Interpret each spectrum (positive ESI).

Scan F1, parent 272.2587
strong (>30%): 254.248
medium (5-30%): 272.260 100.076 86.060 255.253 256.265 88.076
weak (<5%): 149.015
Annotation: Ion C16H34NO2+, likely [M+H]+ of C16H33NO2; structure open. Estimated probability 0.80. Elutes at 5.4 min.
Structure candidates for C16H33NO2 [M+H]+, most likely first: CCCCCCCCCCCCN1CCOC(O)C1 (in silico), p=11%; none of these, p=89%

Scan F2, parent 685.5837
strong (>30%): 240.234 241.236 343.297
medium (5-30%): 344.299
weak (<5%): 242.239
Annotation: Ion formula C38H77N4O6+; adduct and structure open. Estimated probability 0.97. Elutes at 5.3 min.
Structure candidates for C19H38N2O3 [2M+H]+, most likely first: Lauramidopropyl betaine, CCCCCCCCCCCC(=O)NCCC[N+](C)(C)CC(=O)[O-], p=30%; none of these, p=70%

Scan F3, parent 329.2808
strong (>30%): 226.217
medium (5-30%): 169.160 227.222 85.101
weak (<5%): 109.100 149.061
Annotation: Ion formula C18H37N2O3+; adduct and structure open. Estimated probability 0.99. Elutes at 5.0 min.
Structure candidates for C18H37N2O3 [M]+, most likely first: carboxymethyl-dimethyl-[3-(undecanoylamino)propyl]azanium, CCCCCCCCCCC(=O)NCCC[N+](C)(C)CC(=O)O, p=30%; none of these, p=70%

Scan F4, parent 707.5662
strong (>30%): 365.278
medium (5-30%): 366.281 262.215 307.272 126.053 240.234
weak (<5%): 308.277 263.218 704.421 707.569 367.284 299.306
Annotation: Ion formula C38H76N4NaO6+; adduct and structure open. Likely class: Carboxylic acids and derivatives. Estimated probability 0.98. Elutes at 5.3 min.

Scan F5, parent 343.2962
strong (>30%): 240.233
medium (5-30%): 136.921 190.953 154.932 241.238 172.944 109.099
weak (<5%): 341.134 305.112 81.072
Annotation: Ion formula C19H39N2O3+; adduct and structure open. Likely class: Carboxylic acids and derivatives. Estimated probability 0.95. Elutes at 6.0 min.

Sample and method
Organism: Homo sapiens
Mass spectrometer: maXis
Preparation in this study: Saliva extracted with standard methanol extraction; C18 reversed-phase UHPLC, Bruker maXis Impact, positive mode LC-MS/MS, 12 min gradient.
Material: saliva
Time: time point 2
Extract: methanol
Treatment: after tooth brushing
Data set: SEED - Saliva Metabolomics
